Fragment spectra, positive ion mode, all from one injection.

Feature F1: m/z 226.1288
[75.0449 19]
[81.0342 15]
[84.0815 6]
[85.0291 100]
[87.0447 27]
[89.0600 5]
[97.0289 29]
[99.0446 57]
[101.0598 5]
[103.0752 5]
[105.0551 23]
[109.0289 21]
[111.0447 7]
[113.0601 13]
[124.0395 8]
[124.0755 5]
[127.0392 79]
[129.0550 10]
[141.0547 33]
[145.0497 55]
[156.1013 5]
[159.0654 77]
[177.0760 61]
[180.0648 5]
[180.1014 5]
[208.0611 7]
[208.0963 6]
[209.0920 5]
Ion C8H20NO6+, likely [M+NH4]+ of C8H16O6; structure open. Likely class: Organooxygen compounds. Confidence 0.99. RT 57 s.
Assigned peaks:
75.0449: C3H7O2+ (loss of C5H13NO4)
81.0342: C5H5O+ (loss of C3H15NO5)
85.0291: C4H5O2+ (loss of C4H15NO4)
87.0447: C4H7O2+ (loss of C4H13NO4)
89.0600: C4H9O2+ (loss of C4H11NO4)
97.0289: C5H5O2+ (loss of C3H15NO4)
99.0446: C5H7O2+ (loss of C3H13NO4)
101.0598: C5H9O2+ (loss of C3H11NO4)
103.0752: C5H11O2+ (loss of C3H9NO4)
105.0551: C4H9O3+ (loss of C4H11NO3)
109.0289: C6H5O2+ (loss of C2H15NO4)
111.0447: C6H7O2+ (loss of C2H13NO4)
113.0601: C6H9O2+ (loss of C2H11NO4)
127.0392: C6H7O3+ (loss of C2H13NO3)
129.0550: C6H9O3+ (loss of C2H11NO3)
141.0547: C7H9O3+ (loss of CH11NO3)
145.0497: C6H9O4+ (loss of C2H11NO2)
159.0654: C7H11O4+ (loss of CH9NO2)
177.0760: C7H13O5+ (loss of CH7NO)

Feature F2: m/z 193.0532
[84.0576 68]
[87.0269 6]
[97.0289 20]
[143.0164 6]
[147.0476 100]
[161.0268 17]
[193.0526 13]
Ion C7H13O4S+, likely [M+H]+ of C7H12O4S; structure open. Confidence 0.94. RT 58 s.
Assigned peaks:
87.0269: C4H7S+ (loss of C3H6O4)
97.0289: C5H5O2+ (loss of C2H8O2S)
143.0164: C6H7O2S+ (loss of CH6O2)
147.0476: C6H11O2S+ (loss of CH2O2)
161.0268: C6H9O3S+ (loss of CH4O)
193.0526: C7H13O4S+ precursor

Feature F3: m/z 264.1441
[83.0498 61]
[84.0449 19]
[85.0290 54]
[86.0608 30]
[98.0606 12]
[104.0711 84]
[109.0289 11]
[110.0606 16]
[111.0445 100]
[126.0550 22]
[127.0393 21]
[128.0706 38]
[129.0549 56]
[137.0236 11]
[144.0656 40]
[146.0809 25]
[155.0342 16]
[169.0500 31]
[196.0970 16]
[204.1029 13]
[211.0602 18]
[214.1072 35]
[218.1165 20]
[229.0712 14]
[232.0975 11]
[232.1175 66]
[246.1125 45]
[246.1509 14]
Ion C11H22NO6+, likely [M+H]+ of C11H21NO6; structure open. Likely class: Organooxygen compounds. Confidence 0.94. RT 65 s.
Assigned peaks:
83.0498: C5H7O+ (loss of C6H15NO5)
84.0449: C4H6NO+ (loss of C7H16O5)
85.0290: C4H5O2+ (loss of C7H17NO4)
86.0608: C4H8NO+ (loss of C7H14O5)
98.0606: C5H8NO+ (loss of C6H14O5)
104.0711: C4H10NO2+ (loss of C7H12O4)
109.0289: C6H5O2+ (loss of C5H17NO4)
110.0606: C6H8NO+ (loss of C5H14O5)
111.0445: C6H7O2+ (loss of C5H15NO4)
126.0550: C6H8NO2+ (loss of C5H14O4)
127.0393: C6H7O3+ (loss of C5H15NO3)
128.0706: C6H10NO2+ (loss of C5H12O4)
129.0549: C6H9O3+ (loss of C5H13NO3)
137.0236: C7H5O3+ (loss of C4H17NO3)
144.0656: C6H10NO3+ (loss of C5H12O3)
146.0809: C6H12NO3+ (loss of C5H10O3)
169.0500: C8H9O4+ (loss of C3H13NO2)
196.0970: C10H14NO3+ (loss of CH8O3)

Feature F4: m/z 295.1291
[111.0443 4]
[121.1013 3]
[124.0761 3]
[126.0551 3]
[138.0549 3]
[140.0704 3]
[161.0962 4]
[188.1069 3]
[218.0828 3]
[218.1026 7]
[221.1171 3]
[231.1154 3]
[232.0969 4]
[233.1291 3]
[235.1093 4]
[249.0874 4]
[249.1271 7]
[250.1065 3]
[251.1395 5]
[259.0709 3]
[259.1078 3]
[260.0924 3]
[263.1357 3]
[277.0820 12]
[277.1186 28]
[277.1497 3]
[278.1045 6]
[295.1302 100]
Composition C14H19N2O5+; not identified further. Confidence 1.00. RT 75 s.
Assigned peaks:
111.0443: C6H7O2+ (loss of C8H12N2O3)
121.1013: C9H13+ (loss of C5H6N2O5)
124.0761: C7H10NO+ (loss of C7H9NO4)
126.0551: C6H8NO2+ (loss of C8H11NO3)
138.0549: C7H8NO2+ (loss of C7H11NO3)
140.0704: C7H10NO2+ (loss of C7H9NO3)
161.0962: C11H13O+ (loss of C3H6N2O4)
188.1069: C12H14NO+ (loss of C2H5NO4)
218.0828: C12H12NO3+ (loss of C2H7NO2)
218.1026: C9H16NO5+ (loss of C5H3N)
232.0969: C13H14NO3+ (loss of CH5NO2)
233.1291: C13H17N2O2+ (loss of CH2O3)
235.1093: C12H15N2O3+ (loss of C2H4O2)
249.0874: C12H13N2O4+ (loss of C2H6O)
251.1395: C13H19N2O3+ (loss of CO2)
259.1078: C14H15N2O3+ (loss of 2 H2O)
260.0924: C14H14NO4+ (loss of H2O + NH3)
277.1186: C14H17N2O4+ (loss of H2O)
295.1302: C14H19N2O5+ precursor

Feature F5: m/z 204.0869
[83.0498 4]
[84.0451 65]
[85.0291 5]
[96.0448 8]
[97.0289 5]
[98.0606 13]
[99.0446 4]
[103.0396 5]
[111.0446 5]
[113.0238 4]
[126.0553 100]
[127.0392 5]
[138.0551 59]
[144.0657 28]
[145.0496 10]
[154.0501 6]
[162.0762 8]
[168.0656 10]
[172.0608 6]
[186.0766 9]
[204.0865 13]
Composition C8H14NO5+; not identified further. May be an in-source fragment. Confidence 1.00. RT 53 s.
Assigned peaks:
83.0498: C5H7O+ (loss of C3H7NO4)
84.0451: C4H6NO+ (loss of C4H8O4)
85.0291: C4H5O2+ (loss of C4H9NO3)
96.0448: C5H6NO+ (loss of C3H8O4)
97.0289: C5H5O2+ (loss of C3H9NO3)
98.0606: C5H8NO+ (loss of C3H6O4)
99.0446: C5H7O2+ (loss of C3H7NO3)
103.0396: C4H7O3+ (loss of C4H7NO2)
111.0446: C6H7O2+ (loss of C2H7NO3)
113.0238: C5H5O3+ (loss of C3H9NO2)
126.0553: C6H8NO2+ (loss of C2H6O3)
127.0392: C6H7O3+ (loss of C2H7NO2)
138.0551: C7H8NO2+ (loss of CH6O3)
144.0657: C6H10NO3+ (loss of C2H4O2)
145.0496: C6H9O4+ (loss of C2H5NO)
154.0501: C7H8NO3+ (loss of CH6O2)
162.0762: C6H12NO4+ (loss of C2H2O)
168.0656: C8H10NO3+ (loss of 2 H2O)
172.0608: C7H10NO4+ (loss of CH4O)
186.0766: C8H12NO4+ (loss of H2O)
204.0865: C8H14NO5+ precursor

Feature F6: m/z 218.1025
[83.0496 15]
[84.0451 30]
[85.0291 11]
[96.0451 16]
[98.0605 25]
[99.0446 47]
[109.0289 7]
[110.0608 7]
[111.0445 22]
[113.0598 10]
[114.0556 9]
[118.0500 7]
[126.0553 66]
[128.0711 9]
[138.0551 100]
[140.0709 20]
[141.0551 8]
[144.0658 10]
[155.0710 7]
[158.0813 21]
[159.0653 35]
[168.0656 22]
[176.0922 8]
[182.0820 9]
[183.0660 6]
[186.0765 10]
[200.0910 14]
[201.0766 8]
Composition C9H16NO5+; not identified further. Confidence 1.00. RT 70 s.
Assigned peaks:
83.0496: C5H7O+ (loss of C4H9NO4)
84.0451: C4H6NO+ (loss of C5H10O4)
85.0291: C4H5O2+ (loss of C5H11NO3)
96.0451: C5H6NO+ (loss of C4H10O4)
98.0605: C5H8NO+ (loss of C4H8O4)
99.0446: C5H7O2+ (loss of C4H9NO3)
109.0289: C6H5O2+ (loss of C3H11NO3)
110.0608: C6H8NO+ (loss of C3H8O4)
111.0445: C6H7O2+ (loss of C3H9NO3)
113.0598: C6H9O2+ (loss of C3H7NO3)
114.0556: C5H8NO2+ (loss of C4H8O3)
118.0500: C4H8NO3+ (loss of C5H8O2)
126.0553: C6H8NO2+ (loss of C3H8O3)
128.0711: C6H10NO2+ (loss of C3H6O3)
138.0551: C7H8NO2+ (loss of C2H8O3)
140.0709: C7H10NO2+ (loss of C2H6O3)
141.0551: C7H9O3+ (loss of C2H7NO2)
144.0658: C6H10NO3+ (loss of C3H6O2)
155.0710: C8H11O3+ (loss of CH5NO2)
158.0813: C7H12NO3+ (loss of C2H4O2)
159.0653: C7H11O4+ (loss of C2H5NO)
168.0656: C8H10NO3+ (loss of CH6O2)
176.0922: C7H14NO4+ (loss of C2H2O)
182.0820: C9H12NO3+ (loss of 2 H2O)
183.0660: C9H11O4+ (loss of H2O + NH3)
186.0765: C8H12NO4+ (loss of CH4O)
201.0766: C9H13O5+ (loss of NH3)

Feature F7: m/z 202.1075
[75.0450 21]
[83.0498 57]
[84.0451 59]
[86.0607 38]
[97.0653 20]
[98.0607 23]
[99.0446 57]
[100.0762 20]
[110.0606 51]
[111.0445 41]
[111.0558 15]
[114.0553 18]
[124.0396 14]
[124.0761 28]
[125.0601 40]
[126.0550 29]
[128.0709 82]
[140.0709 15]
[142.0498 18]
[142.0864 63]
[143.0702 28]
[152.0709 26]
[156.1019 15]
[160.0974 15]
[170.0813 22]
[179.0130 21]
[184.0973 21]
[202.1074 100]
Composition C9H16NO4+; not identified further. Confidence 1.00. RT 59 s.
Assigned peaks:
75.0450: C3H7O2+ (loss of C6H9NO2)
83.0498: C5H7O+ (loss of C4H9NO3)
84.0451: C4H6NO+ (loss of C5H10O3)
86.0607: C4H8NO+ (loss of C5H8O3)
97.0653: C6H9O+ (loss of C3H7NO3)
98.0607: C5H8NO+ (loss of C4H8O3)
99.0446: C5H7O2+ (loss of C4H9NO2)
100.0762: C5H10NO+ (loss of C4H6O3)
110.0606: C6H8NO+ (loss of C3H8O3)
111.0445: C6H7O2+ (loss of C3H9NO2)
114.0553: C5H8NO2+ (loss of C4H8O2)
124.0396: C6H6NO2+ (loss of C3H10O2)
124.0761: C7H10NO+ (loss of C2H6O3)
125.0601: C7H9O2+ (loss of C2H7NO2)
126.0550: C6H8NO2+ (loss of C3H8O2)
128.0709: C6H10NO2+ (loss of C3H6O2)
140.0709: C7H10NO2+ (loss of C2H6O2)
142.0498: C6H8NO3+ (loss of C3H8O)
142.0864: C7H12NO2+ (loss of C2H4O2)
143.0702: C7H11O3+ (loss of C2H5NO)
152.0709: C8H10NO2+ (loss of CH6O2)
156.1019: C8H14NO2+ (loss of CH2O2)
160.0974: C7H14NO3+ (loss of C2H2O)
170.0813: C8H12NO3+ (loss of CH4O)
184.0973: C9H14NO3+ (loss of H2O)
202.1074: C9H16NO4+ precursor

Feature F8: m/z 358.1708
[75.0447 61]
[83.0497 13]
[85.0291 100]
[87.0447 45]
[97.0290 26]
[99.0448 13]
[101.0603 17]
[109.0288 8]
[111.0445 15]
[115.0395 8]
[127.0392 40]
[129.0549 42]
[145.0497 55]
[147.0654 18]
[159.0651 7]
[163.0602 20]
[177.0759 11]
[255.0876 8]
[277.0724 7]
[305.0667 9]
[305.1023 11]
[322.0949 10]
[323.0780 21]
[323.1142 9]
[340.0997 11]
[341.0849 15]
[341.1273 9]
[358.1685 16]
Ion C13H28NO10+, likely [M+NH4]+ of C13H24O10; structure open. Likely class: Organooxygen compounds. Confidence 0.97. RT 65 s.
Assigned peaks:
75.0447: C3H7O2+
83.0497: C5H7O+
85.0291: C4H5O2+
87.0447: C4H7O2+
97.0290: C5H5O2+
99.0448: C5H7O2+
101.0603: C5H9O2+
109.0288: C6H5O2+
111.0445: C6H7O2+
115.0395: C5H7O3+
127.0392: C6H7O3+
129.0549: C6H9O3+
145.0497: C6H9O4+
147.0654: C6H11O4+
159.0651: C7H11O4+ (loss of C6H17NO6)
163.0602: C6H11O5+ (loss of C7H17NO5)
177.0759: C7H13O5+ (loss of C6H15NO5)
255.0876: C12H15O6+ (loss of CH13NO4)
358.1685: C13H28NO10+ precursor

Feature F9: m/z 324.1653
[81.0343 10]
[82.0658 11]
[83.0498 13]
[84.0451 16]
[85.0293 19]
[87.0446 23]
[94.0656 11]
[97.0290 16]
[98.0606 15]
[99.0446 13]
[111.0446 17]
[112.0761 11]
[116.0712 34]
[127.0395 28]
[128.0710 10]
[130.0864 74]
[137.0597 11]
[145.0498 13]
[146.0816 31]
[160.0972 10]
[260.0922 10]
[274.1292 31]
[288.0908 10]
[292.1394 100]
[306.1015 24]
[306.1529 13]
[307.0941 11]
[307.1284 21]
Composition C13H26NO8+; not identified further. Likely class: Organooxygen compounds. Confidence 1.00. RT 55 s.
Assigned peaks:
81.0343: C5H5O+
82.0658: C5H8N+
83.0498: C5H7O+
84.0451: C4H6NO+
85.0293: C4H5O2+
87.0446: C4H7O2+
94.0656: C6H8N+
97.0290: C5H5O2+
98.0606: C5H8NO+
99.0446: C5H7O2+
111.0446: C6H7O2+
112.0761: C6H10NO+
116.0712: C5H10NO2+
127.0395: C6H7O3+ (loss of C7H19NO5)
128.0710: C6H10NO2+ (loss of C7H16O6)
130.0864: C6H12NO2+ (loss of C7H14O6)
137.0597: C8H9O2+ (loss of C5H17NO6)
145.0498: C6H9O4+ (loss of C7H17NO4)
146.0816: C6H12NO3+ (loss of C7H14O5)
160.0972: C7H14NO3+ (loss of C6H12O5)
274.1292: C12H20NO6+ (loss of CH6O2)
292.1394: C12H22NO7+ (loss of CH4O)

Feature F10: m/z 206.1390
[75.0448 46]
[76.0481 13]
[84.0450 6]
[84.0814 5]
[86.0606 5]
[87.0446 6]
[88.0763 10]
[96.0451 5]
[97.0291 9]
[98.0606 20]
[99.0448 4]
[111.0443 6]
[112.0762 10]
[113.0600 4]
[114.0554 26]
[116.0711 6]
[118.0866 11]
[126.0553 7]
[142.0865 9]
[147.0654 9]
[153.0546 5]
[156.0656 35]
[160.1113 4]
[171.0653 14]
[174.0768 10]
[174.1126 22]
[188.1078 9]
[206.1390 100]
Composition C9H20NO4+; not identified further. Confidence 0.91. RT 58 s.
Assigned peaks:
75.0448: C3H7O2+ (loss of C6H13NO2)
84.0450: C4H6NO+ (loss of C5H14O3)
84.0814: C5H10N+ (loss of C4H10O4)
86.0606: C4H8NO+ (loss of C5H12O3)
87.0446: C4H7O2+ (loss of C5H13NO2)
88.0763: C4H10NO+ (loss of C5H10O3)
96.0451: C5H6NO+ (loss of C4H14O3)
97.0291: C5H5O2+ (loss of C4H15NO2)
98.0606: C5H8NO+ (loss of C4H12O3)
99.0448: C5H7O2+ (loss of C4H13NO2)
111.0443: C6H7O2+ (loss of C3H13NO2)
112.0762: C6H10NO+ (loss of C3H10O3)
113.0600: C6H9O2+ (loss of C3H11NO2)
116.0711: C5H10NO2+ (loss of C4H10O2)
118.0866: C5H12NO2+ (loss of C4H8O2)
126.0553: C6H8NO2+ (loss of C3H12O2)
142.0865: C7H12NO2+ (loss of C2H8O2)
147.0654: C6H11O4+ (loss of C3H9N)
174.1126: C8H16NO3+ (loss of CH4O)
206.1390: C9H20NO4+ precursor

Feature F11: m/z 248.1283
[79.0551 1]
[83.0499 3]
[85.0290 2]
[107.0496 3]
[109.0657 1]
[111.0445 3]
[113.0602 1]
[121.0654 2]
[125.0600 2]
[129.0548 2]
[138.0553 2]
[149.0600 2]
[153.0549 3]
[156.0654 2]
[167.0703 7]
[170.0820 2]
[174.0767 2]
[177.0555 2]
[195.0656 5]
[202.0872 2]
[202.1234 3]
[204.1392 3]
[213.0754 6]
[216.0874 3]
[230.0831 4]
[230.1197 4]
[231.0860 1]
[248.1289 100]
Composition C14H18NO3+; not identified further. Confidence 0.99. RT 69 s.
Assigned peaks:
79.0551: C6H7+ (loss of C8H11NO3)
83.0499: C5H7O+ (loss of C9H11NO2)
85.0290: C4H5O2+ (loss of C10H13NO)
107.0496: C7H7O+ (loss of C7H11NO2)
109.0657: C7H9O+ (loss of C7H9NO2)
111.0445: C6H7O2+ (loss of C8H11NO)
113.0602: C6H9O2+ (loss of C8H9NO)
121.0654: C8H9O+ (loss of C6H9NO2)
125.0600: C7H9O2+ (loss of C7H9NO)
129.0548: C6H9O3+ (loss of C8H9N)
138.0553: C7H8NO2+ (loss of C7H10O)
149.0600: C9H9O2+ (loss of C5H9NO)
153.0549: C8H9O3+ (loss of C6H9N)
156.0654: C7H10NO3+ (loss of C7H8)
167.0703: C9H11O3+ (loss of C5H7N)
170.0820: C8H12NO3+ (loss of C6H6)
177.0555: C10H9O3+ (loss of C4H9N)
202.0872: C12H12NO2+ (loss of C2H6O)
202.1234: C13H16NO+ (loss of CH2O2)
204.1392: C13H18NO+ (loss of CO2)
248.1289: C14H18NO3+ precursor

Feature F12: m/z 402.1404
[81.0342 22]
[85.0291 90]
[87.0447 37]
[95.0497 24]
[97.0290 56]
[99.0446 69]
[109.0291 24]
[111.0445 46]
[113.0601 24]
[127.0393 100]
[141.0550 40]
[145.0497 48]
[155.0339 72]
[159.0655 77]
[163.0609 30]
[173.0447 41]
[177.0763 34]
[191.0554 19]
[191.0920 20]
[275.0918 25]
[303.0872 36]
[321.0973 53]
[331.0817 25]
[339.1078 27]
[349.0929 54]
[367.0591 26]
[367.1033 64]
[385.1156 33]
Ion C17H24NO10+, likely [M+NH4]+ of C17H20O10; structure open. Confidence 0.95. RT 58 s.
Assigned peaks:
81.0342: C5H5O+
85.0291: C4H5O2+
87.0447: C4H7O2+
95.0497: C6H7O+
97.0290: C5H5O2+
99.0446: C5H7O2+
109.0291: C6H5O2+
111.0445: C6H7O2+
113.0601: C6H9O2+
127.0393: C6H7O3+
141.0550: C7H9O3+
145.0497: C6H9O4+
155.0339: C7H7O4+
159.0655: C7H11O4+
163.0609: C6H11O5+
173.0447: C7H9O5+
177.0763: C7H13O5+
191.0554: C7H11O6+
191.0920: C8H15O5+
275.0918: C15H15O5+ (loss of C2H9NO5)
303.0872: C16H15O6+ (loss of CH9NO4)
321.0973: C16H17O7+ (loss of CH7NO3)
331.0817: C17H15O7+ (loss of H9NO3)
339.1078: C16H19O8+ (loss of CH5NO2)
349.0929: C17H17O8+ (loss of 2 H2O + NH3)
367.1033: C17H19O9+ (loss of H2O + NH3)

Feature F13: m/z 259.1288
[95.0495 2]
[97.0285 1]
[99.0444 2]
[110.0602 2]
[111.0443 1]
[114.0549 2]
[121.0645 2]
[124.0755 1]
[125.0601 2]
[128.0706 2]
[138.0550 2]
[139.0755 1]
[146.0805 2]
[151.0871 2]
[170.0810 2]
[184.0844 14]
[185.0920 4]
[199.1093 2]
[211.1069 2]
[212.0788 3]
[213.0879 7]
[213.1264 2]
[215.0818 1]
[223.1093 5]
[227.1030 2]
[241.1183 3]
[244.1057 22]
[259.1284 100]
Ion C11H19N2O5+, likely [M+H]+ of C11H18N2O5; structure open. Confidence 0.95. RT 68 s.
Assigned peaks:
95.0495: C6H7O+ (loss of C5H12N2O4)
97.0285: C5H5O2+ (loss of C6H14N2O3)
99.0444: C5H7O2+ (loss of C6H12N2O3)
110.0602: C6H8NO+ (loss of C5H11NO4)
111.0443: C6H7O2+ (loss of C5H12N2O3)
114.0549: C5H8NO2+ (loss of C6H11NO3)
121.0645: C8H9O+ (loss of C3H10N2O4)
124.0755: C7H10NO+ (loss of C4H9NO4)
125.0601: C7H9O2+ (loss of C4H10N2O3)
128.0706: C6H10NO2+ (loss of C5H9NO3)
138.0550: C7H8NO2+ (loss of C4H11NO3)
139.0755: C8H11O2+ (loss of C3H8N2O3)
151.0871: C8H11N2O+ (loss of C3H8O4)
170.0810: C8H12NO3+ (loss of C3H7NO2)
184.0844: C8H12N2O3+•
185.0920: C8H13N2O3+ (loss of C3H6O2)
199.1093: C9H15N2O3+ (loss of C2H4O2)
213.0879: C9H13N2O4+ (loss of C2H6O)
223.1093: C11H15N2O3+ (loss of 2 H2O)
227.1030: C10H15N2O4+ (loss of CH4O)
241.1183: C11H17N2O4+ (loss of H2O)
244.1057: C10H16N2O5+•
259.1284: C11H19N2O5+ precursor

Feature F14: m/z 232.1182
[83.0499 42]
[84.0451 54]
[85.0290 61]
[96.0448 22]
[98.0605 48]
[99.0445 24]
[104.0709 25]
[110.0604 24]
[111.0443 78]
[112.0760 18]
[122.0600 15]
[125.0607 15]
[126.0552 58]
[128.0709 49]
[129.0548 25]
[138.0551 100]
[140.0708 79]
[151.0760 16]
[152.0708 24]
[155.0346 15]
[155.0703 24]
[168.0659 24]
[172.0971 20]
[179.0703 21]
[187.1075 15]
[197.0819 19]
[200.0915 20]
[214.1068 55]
Composition C10H18NO5+; not identified further. Confidence 1.00. RT 69 s.
Assigned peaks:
83.0499: C5H7O+ (loss of C5H11NO4)
84.0451: C4H6NO+ (loss of C6H12O4)
85.0290: C4H5O2+ (loss of C6H13NO3)
96.0448: C5H6NO+ (loss of C5H12O4)
98.0605: C5H8NO+ (loss of C5H10O4)
99.0445: C5H7O2+ (loss of C5H11NO3)
104.0709: C4H10NO2+ (loss of C6H8O3)
110.0604: C6H8NO+ (loss of C4H10O4)
111.0443: C6H7O2+ (loss of C4H11NO3)
112.0760: C6H10NO+ (loss of C4H8O4)
122.0600: C7H8NO+ (loss of C3H10O4)
125.0607: C7H9O2+ (loss of C3H9NO3)
126.0552: C6H8NO2+ (loss of C4H10O3)
128.0709: C6H10NO2+ (loss of C4H8O3)
129.0548: C6H9O3+ (loss of C4H9NO2)
138.0551: C7H8NO2+ (loss of C3H10O3)
140.0708: C7H10NO2+ (loss of C3H8O3)
151.0760: C9H11O2+ (loss of CH7NO3)
152.0708: C8H10NO2+ (loss of C2H8O3)
155.0346: C7H7O4+ (loss of C3H11NO)
155.0703: C8H11O3+ (loss of C2H7NO2)
168.0659: C8H10NO3+ (loss of C2H8O2)
172.0971: C8H14NO3+ (loss of C2H4O2)
179.0703: C10H11O3+ (loss of 2 H2O + NH3)
197.0819: C10H13O4+ (loss of H2O + NH3)

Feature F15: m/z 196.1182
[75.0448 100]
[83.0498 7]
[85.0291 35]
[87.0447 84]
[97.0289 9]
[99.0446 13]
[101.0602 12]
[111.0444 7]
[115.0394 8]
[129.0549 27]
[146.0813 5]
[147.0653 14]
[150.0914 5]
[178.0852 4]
Ion C7H18NO5+, likely [M+NH4]+ of C7H14O5; structure open. Likely class: Organooxygen compounds. Confidence 0.97. RT 54 s.
Chance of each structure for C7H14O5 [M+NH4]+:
2-(dimethoxymethyl)oxolane-3,4-diol, COC(OC)C1OCC(O)C1O: 0.04
5-(hydroxymethyl)-2,4-dimethoxyoxolan-3-ol, COC1OC(CO)C(OC)C1O: 0.03
2-(hydroxymethyl)-4,5-dimethoxyoxolan-3-ol, COC1OC(CO)C(O)C1OC: 0.03
other: 0.90
Assigned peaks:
75.0448: C3H7O2+ (loss of C4H11NO3)
83.0498: C5H7O+ (loss of C2H11NO4)
85.0291: C4H5O2+ (loss of C3H13NO3)
87.0447: C4H7O2+ (loss of C3H11NO3)
97.0289: C5H5O2+ (loss of C2H13NO3)
99.0446: C5H7O2+ (loss of C2H11NO3)
101.0602: C5H9O2+ (loss of C2H9NO3)
111.0444: C6H7O2+ (loss of CH11NO3)
115.0394: C5H7O3+ (loss of C2H11NO2)
129.0549: C6H9O3+ (loss of CH9NO2)
147.0653: C6H11O4+ (loss of CH7NO)

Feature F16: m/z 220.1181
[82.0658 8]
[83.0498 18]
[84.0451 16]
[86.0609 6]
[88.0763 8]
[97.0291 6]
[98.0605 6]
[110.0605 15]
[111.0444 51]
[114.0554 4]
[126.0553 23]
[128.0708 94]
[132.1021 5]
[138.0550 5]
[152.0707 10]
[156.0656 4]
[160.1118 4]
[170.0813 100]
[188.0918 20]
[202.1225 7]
Ion C9H18NO5+, likely [M+H]+ of C9H17NO5; structure open. Likely class: Organooxygen compounds. Confidence 0.98. RT 86 s.
Assigned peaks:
82.0658: C5H8N+ (loss of C4H10O5)
83.0498: C5H7O+ (loss of C4H11NO4)
84.0451: C4H6NO+ (loss of C5H12O4)
86.0609: C4H8NO+ (loss of C5H10O4)
88.0763: C4H10NO+ (loss of C5H8O4)
97.0291: C5H5O2+ (loss of C4H13NO3)
98.0605: C5H8NO+ (loss of C4H10O4)
110.0605: C6H8NO+ (loss of C3H10O4)
111.0444: C6H7O2+ (loss of C3H11NO3)
114.0554: C5H8NO2+ (loss of C4H10O3)
126.0553: C6H8NO2+ (loss of C3H10O3)
128.0708: C6H10NO2+ (loss of C3H8O3)
132.1021: C6H14NO2+ (loss of C3H4O3)
138.0550: C7H8NO2+ (loss of C2H10O3)
152.0707: C8H10NO2+ (loss of CH8O3)
156.0656: C7H10NO3+ (loss of C2H8O2)
170.0813: C8H12NO3+ (loss of CH6O2)
188.0918: C8H14NO4+ (loss of CH4O)

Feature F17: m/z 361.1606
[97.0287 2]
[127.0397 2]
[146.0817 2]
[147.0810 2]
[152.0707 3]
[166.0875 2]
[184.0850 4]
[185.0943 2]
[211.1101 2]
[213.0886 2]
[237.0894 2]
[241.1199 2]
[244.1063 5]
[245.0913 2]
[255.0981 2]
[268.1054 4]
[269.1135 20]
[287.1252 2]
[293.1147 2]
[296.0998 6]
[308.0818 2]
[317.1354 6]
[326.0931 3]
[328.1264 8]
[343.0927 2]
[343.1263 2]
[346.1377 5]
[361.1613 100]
Ion C15H25N2O8+, likely [M+H]+ of C15H24N2O8; structure open. Likely class: Carboxylic acids and derivatives. Confidence 0.94. RT 59 s.
Chance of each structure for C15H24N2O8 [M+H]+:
COC1=C(NC(C(=O)O)C(C)O)CC(O)(CO)CC1=NC=C(O)CO (in silico): 0.06
COC1=C(NCC(C)=O)CC(O)(CO)C(O)C1=NC(C(=O)O)C(C)O: 0.04
other: 0.90
Assigned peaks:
97.0287: C5H5O2+
127.0397: C6H7O3+
146.0817: C6H12NO3+
147.0810: C10H11O+
152.0707: C8H10NO2+
166.0875: C9H12NO2+ (loss of C6H13NO6)
184.0850: C8H12N2O3+•
213.0886: C9H13N2O4+ (loss of C6H12O4)
241.1199: C11H17N2O4+ (loss of C4H8O4)
244.1063: C10H16N2O5+•
255.0981: C11H15N2O5+ (loss of C4H10O3)
268.1054: C12H16N2O5+•
269.1135: C12H17N2O5+ (loss of C3H8O3)
287.1252: C12H19N2O6+ (loss of C3H6O2)
293.1147: C14H17N2O5+ (loss of CH8O3)
317.1354: C13H21N2O7+ (loss of C2H4O)
346.1377: C14H22N2O8+•
361.1613: C15H25N2O8+ precursor

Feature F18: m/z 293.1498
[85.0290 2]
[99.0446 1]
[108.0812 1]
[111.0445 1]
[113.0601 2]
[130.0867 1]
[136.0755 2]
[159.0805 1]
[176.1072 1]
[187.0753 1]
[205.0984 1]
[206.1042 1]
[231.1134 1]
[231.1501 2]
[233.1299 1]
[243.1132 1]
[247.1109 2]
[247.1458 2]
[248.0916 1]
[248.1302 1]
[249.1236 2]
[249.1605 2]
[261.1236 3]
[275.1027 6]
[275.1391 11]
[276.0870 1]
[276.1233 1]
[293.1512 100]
Composition C15H21N2O4+; not identified further. Confidence 1.00. RT 42 s.
Assigned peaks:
85.0290: C4H5O2+
99.0446: C5H7O2+ (loss of C10H14N2O2)
108.0812: C7H10N+ (loss of C8H11NO4)
111.0445: C6H7O2+ (loss of C9H14N2O2)
113.0601: C6H9O2+ (loss of C9H12N2O2)
130.0867: C6H12NO2+ (loss of C9H9NO2)
136.0755: C8H10NO+ (loss of C7H11NO3)
159.0805: C11H11O+ (loss of C4H10N2O3)
176.1072: C11H14NO+ (loss of C4H7NO3)
187.0753: C12H11O2+ (loss of C3H10N2O2)
205.0984: C11H13N2O2+ (loss of C4H8O2)
231.1134: C13H15N2O2+ (loss of C2H6O2)
231.1501: C14H19N2O+ (loss of CH2O3)
233.1299: C13H17N2O2+ (loss of C2H4O2)
243.1132: C14H15N2O2+ (loss of CH6O2)
247.1458: C14H19N2O2+ (loss of CH2O2)
249.1236: C13H17N2O3+ (loss of C2H4O)
249.1605: C14H21N2O2+ (loss of CO2)
261.1236: C14H17N2O3+ (loss of CH4O)
275.1391: C15H19N2O3+ (loss of H2O)
276.1233: C15H18NO4+ (loss of NH3)
293.1512: C15H21N2O4+ precursor

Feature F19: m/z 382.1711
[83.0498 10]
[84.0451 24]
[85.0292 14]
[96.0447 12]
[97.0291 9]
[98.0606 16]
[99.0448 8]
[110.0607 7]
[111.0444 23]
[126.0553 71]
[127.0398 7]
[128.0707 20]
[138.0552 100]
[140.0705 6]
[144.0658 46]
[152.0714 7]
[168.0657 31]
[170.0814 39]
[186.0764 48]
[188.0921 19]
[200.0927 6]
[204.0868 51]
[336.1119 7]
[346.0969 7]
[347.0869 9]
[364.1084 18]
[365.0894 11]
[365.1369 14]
Ion C15H28NO10+, likely [M+H]+ of C15H27NO10; structure open. Likely class: Organooxygen compounds. Confidence 0.96. RT 57 s.
Assigned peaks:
83.0498: C5H7O+
84.0451: C4H6NO+
85.0292: C4H5O2+
96.0447: C5H6NO+
97.0291: C5H5O2+
98.0606: C5H8NO+
99.0448: C5H7O2+
110.0607: C6H8NO+
111.0444: C6H7O2+
126.0553: C6H8NO2+
127.0398: C6H7O3+
128.0707: C6H10NO2+
138.0552: C7H8NO2+
140.0705: C7H10NO2+
144.0658: C6H10NO3+
152.0714: C8H10NO2+
168.0657: C8H10NO3+
170.0814: C8H12NO3+
186.0764: C8H12NO4+ (loss of C7H16O6)
188.0921: C8H14NO4+ (loss of C7H14O6)
200.0927: C9H14NO4+ (loss of C6H14O6)
204.0868: C8H14NO5+ (loss of C7H14O5)

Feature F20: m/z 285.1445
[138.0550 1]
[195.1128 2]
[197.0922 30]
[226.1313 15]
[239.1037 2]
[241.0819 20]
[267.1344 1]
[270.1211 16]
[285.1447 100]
Palythene, CC=CNC1=C(OC)C(=NCC(=O)O)CC(O)(CO)C1; C13H20N2O5, [M+H]+. No standard was run. Likely class: Carboxylic acids and derivatives. Confidence 0.98. RT 85 s.
Chance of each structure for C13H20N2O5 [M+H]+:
Palythene, CC=CNC1=C(OC)C(=NCC(=O)O)CC(O)(CO)C1: 0.98
other: 0.02
Assigned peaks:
138.0550: C7H8NO2+ (loss of C6H13NO3)
195.1128: C10H15N2O2+ (loss of C3H6O3)
197.0922: C9H13N2O3+ (loss of C4H8O2)
226.1313: C11H18N2O3+•
239.1037: C11H15N2O4+ (loss of C2H6O)
241.0819: C10H13N2O5+ (loss of C3H8)
267.1344: C13H19N2O4+ (loss of H2O)
270.1211: C12H18N2O5+•
285.1447: C13H21N2O5+ precursor

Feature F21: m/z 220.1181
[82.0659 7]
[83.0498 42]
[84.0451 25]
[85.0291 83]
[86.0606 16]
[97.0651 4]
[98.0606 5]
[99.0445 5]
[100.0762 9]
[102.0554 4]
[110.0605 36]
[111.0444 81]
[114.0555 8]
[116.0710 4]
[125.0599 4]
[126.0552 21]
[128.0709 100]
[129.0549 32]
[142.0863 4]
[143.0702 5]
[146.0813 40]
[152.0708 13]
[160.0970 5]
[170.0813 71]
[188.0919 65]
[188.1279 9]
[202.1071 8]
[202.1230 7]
Ion C9H18NO5+, likely [M+H]+ of C9H17NO5; structure open. Likely class: Organooxygen compounds. Confidence 0.99. RT 62 s.
Assigned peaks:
82.0659: C5H8N+ (loss of C4H10O5)
83.0498: C5H7O+ (loss of C4H11NO4)
84.0451: C4H6NO+ (loss of C5H12O4)
85.0291: C4H5O2+ (loss of C5H13NO3)
86.0606: C4H8NO+ (loss of C5H10O4)
97.0651: C6H9O+ (loss of C3H9NO4)
98.0606: C5H8NO+ (loss of C4H10O4)
99.0445: C5H7O2+ (loss of C4H11NO3)
100.0762: C5H10NO+ (loss of C4H8O4)
102.0554: C4H8NO2+ (loss of C5H10O3)
110.0605: C6H8NO+ (loss of C3H10O4)
111.0444: C6H7O2+ (loss of C3H11NO3)
114.0555: C5H8NO2+ (loss of C4H10O3)
116.0710: C5H10NO2+ (loss of C4H8O3)
125.0599: C7H9O2+ (loss of C2H9NO3)
126.0552: C6H8NO2+ (loss of C3H10O3)
128.0709: C6H10NO2+ (loss of C3H8O3)
129.0549: C6H9O3+ (loss of C3H9NO2)
142.0863: C7H12NO2+ (loss of C2H6O3)
143.0702: C7H11O3+ (loss of C2H7NO2)
146.0813: C6H12NO3+ (loss of C3H6O2)
152.0708: C8H10NO2+ (loss of CH8O3)
160.0970: C7H14NO3+ (loss of C2H4O2)
170.0813: C8H12NO3+ (loss of CH6O2)
188.0919: C8H14NO4+ (loss of CH4O)

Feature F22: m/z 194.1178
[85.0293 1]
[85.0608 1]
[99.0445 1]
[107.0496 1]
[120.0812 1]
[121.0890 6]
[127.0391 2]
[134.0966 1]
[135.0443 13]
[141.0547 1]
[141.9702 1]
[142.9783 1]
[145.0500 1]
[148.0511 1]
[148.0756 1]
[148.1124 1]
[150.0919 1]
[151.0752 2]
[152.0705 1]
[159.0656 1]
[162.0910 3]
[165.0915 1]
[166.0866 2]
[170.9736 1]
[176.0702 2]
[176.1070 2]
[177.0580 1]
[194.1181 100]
Composition C11H16NO2+; not identified further. Confidence 0.99. RT 61 s.
Assigned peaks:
85.0293: C4H5O2+ (loss of C7H11N)
99.0445: C5H7O2+ (loss of C6H9N)
107.0496: C7H7O+ (loss of C4H9NO)
120.0812: C8H10N+ (loss of C3H6O2)
121.0890: C8H11N+•
134.0966: C9H12N+ (loss of C2H4O2)
135.0443: C8H7O2+ (loss of C3H9N)
148.0756: C9H10NO+ (loss of C2H6O)
148.1124: C10H14N+ (loss of CH2O2)
150.0919: C9H12NO+ (loss of C2H4O)
151.0752: C9H11O2+ (loss of C2H5N)
152.0705: C8H10NO2+ (loss of C3H6)
165.0915: C10H13O2+ (loss of CH3N)
166.0866: C9H12NO2+ (loss of C2H4)
176.1070: C11H14NO+ (loss of H2O)
194.1181: C11H16NO2+ precursor

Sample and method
Source given for the study: environmental samples
Instrument: Q Exactive
Study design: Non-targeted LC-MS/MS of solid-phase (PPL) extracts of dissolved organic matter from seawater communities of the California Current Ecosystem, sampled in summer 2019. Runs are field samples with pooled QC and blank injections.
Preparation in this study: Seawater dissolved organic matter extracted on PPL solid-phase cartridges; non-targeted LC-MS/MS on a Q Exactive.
Extract: PPL solid-phase extraction
Setting: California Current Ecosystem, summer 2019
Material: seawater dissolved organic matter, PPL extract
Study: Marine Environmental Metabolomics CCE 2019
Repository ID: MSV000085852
